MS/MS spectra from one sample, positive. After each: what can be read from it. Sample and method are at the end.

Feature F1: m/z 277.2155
strong (>30%): 93.070 [C7H9+] 107.086 [C8H11+] 111.081 [C7H11O+] 121.101 [C9H13+] 135.117 [C10H15+] 277.215 [C18H29O2+ precursor]
medium (5-30%): 67.055 [C5H7+] 79.055 [C6H7+] 133.101 [C10H13+] 149.133 [C11H17+]
Result: Ion formula C18H29O2+; adduct and structure open. Estimated probability 1.00. It comes off at 385 s.

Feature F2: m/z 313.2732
strong (>30%): 57.070 [C4H9+] 71.086 [C5H11+] 313.273 [C19H37O3+ precursor]
medium (5-30%): 57.034 [C3H5O+] 69.070 [C5H9+] 81.070 [C6H9+] 83.086 [C6H11+] 85.101 [C6H13+] 95.085 [C7H11+] 109.101 [C8H13+]
Result: Ion formula C19H37O3+; adduct and structure open. Likely class: Glycerolipids. Estimated probability 1.00. It comes off at 385 s.

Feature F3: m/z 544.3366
strong (>30%): 104.107 [C5H14NO+]
medium (5-30%): 86.096 [C5H12N+] 146.981 [C2H5NaO4P+] 485.262 [C23H43NaO7P+ loss of C3H9N]
weak (<5%): 86.997 99.870 112.999
Result: Ion C26H52NNaO7P+, likely [M+Na]+ of C26H52NO7P; structure open. Estimated probability 0.98. It comes off at 385 s.

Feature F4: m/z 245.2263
strong (>30%): 245.226 [C18H29+ precursor]
medium (5-30%): 81.070 [C6H9+] 95.086 [C7H11+] 119.086 [C9H11+] 121.101 [C9H13+] 133.102 [C10H13+] 147.117 [C11H15+ loss of C7H14] 161.133 [C12H17+ loss of C6H12] 163.148 [C12H19+ loss of C6H10] 175.148 [C13H19+ loss of C5H10]
Result: Ion formula C18H29+; adduct and structure open. Estimated probability 1.00. It comes off at 388 s.

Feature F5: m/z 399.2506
strong (>30%): 55.055 [C4H7+] 57.070 [C4H9+ (piece *CCCC)] 83.086 [C6H11+] 101.096 [C6H13O+ (piece *CCOCCCC)] 199.073 [C6H16O5P+]
medium (5-30%): 98.984 [H4O4P+] 143.010 [C2H8O5P+] 299.161 [C12H28O6P+ (piece *OP(=O)(OCCOCCCC)OCCOCCCC)]
weak (<5%): 292.905 379.168
Result: Best structure, with high confidence: Tri(butoxyethyl)phosphate, CCCCOCCOP(=O)(OCCOCCCC)OCCOCCCC (C18H39O7P, [M+H]+). Estimated probability 0.97. It comes off at 392 s.
Candidates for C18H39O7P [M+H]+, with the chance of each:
Tri(butoxyethyl)phosphate, CCCCOCCOP(=O)(OCCOCCCC)OCCOCCCC: 0.97
not listed: 0.03

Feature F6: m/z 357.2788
strong (>30%): 161.133 [C12H17+] 357.280 [C24H37O2+ precursor]
medium (5-30%): 95.086 [C7H11+] 121.101 [C9H13+] 133.102 [C10H13+] 135.117 [C10H15+] 147.118 175.148 [C13H19+] 221.157 275.203
Result: Ion formula C24H37O2+; adduct and structure open. Estimated probability 0.98. It comes off at 392 s.

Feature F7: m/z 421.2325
strong (>30%): 146.982 [C2H5NaO4P+] 321.144 [C12H27NaO6P+] 421.232 [C18H39NaO7P+ precursor]
medium (5-30%): 203.044 [C6H13NaO4P+] 221.055 [C6H15NaO5P+]
weak (<5%): 68.066 141.088 [C6H14NaO2+] 335.289
Result: Ion C18H39NaO7P+, likely [M+Na]+ of C18H39O7P; structure open. Estimated probability 1.00. It comes off at 393 s.
Candidates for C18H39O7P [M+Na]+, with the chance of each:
Tri(butoxyethyl)phosphate, CCCCOCCOP(=O)(OCCOCCCC)OCCOCCCC: 0.17
not listed: 0.83

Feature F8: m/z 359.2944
strong (>30%): 81.070 [C6H9+] 93.070 [C7H9+] 95.085 [C7H11+] 107.085 [C8H11+] 109.101 [C8H13+] 121.101 [C9H13+] 135.117 [C10H15+] 149.132 [C11H17+] 163.148 [C12H19+] 359.294 [C24H39O2+ precursor]
Result: C24H40O3, seen as [M+H-H2O]+. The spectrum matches Lithocholic acid, CC(CCC(=O)O)C1CCC2C3CCC4CC(O)CCC4(C)C3CCC12C (MSI level 2). It comes off at 395 s.

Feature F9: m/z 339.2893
strong (>30%): 69.070 [C5H9+] 95.086 [C7H11+] 339.290 [C21H39O3+ precursor]
medium (5-30%): 55.055 [C4H7+] 67.055 [C5H7+] 81.070 [C6H9+] 83.086 [C6H11+] 97.101 [C7H13+] 109.101 [C8H13+] 135.117 [C10H15+]
Result: Ion formula C21H39O3+; adduct and structure open. Estimated probability 1.00. It comes off at 399 s.

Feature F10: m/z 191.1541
strong (>30%): 148.112 [C10H14N+ loss of C2H5N] 149.023 150.027 191.155 [C12H19N2+ precursor]
medium (5-30%): 95.086 [C7H11+ loss of C5H8N2] 107.086 [C8H11+ loss of C4H8N2] 109.101 [C8H13+ loss of C4H6N2] 121.101 [C9H13+ loss of C3H6N2] 135.117 [C10H15+ loss of C2H4N2] 174.128 [C12H16N+ loss of NH3]
Result: Ion C12H19N2+, likely [M+H]+ of C12H18N2; structure open. Estimated probability 0.91. It comes off at 403 s.

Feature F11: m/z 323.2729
strong (>30%): 323.273 [C24H35+ precursor]
medium (5-30%): 81.070 [C6H9+] 95.086 [C7H11+] 109.101 [C8H13+] 135.117 [C10H15+] 159.117 [C12H15+] 161.133 [C12H17+] 187.148 [C14H19+] 213.164 [C16H21+] 227.179 [C17H23+ loss of C7H12]
Result: Ion formula C24H35+; adduct and structure open. Estimated probability 0.94. It comes off at 404 s.

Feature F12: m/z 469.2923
strong (>30%): 98.984 [H4O4P+] 155.010 [C3H8O5P+]
medium (5-30%): 57.034 [C3H5O+] 173.021 [C3H10O6P+] 229.047 [C6H14O7P+]
weak (<5%): 57.070 69.070 83.086 95.086 97.101
Result: Lipid LPG O-16:1 (C22H45O8P, [M+H]+); chains and positions are not fixed. Estimated probability 0.92. It comes off at 405 s.

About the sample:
Sample origin: Rattus
MS platform: Q Exactive
Preparation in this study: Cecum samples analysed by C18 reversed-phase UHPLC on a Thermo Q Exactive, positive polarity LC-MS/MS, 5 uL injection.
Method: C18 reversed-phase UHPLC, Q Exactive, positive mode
Material: cecum
Title: SEED - Rat Cecum
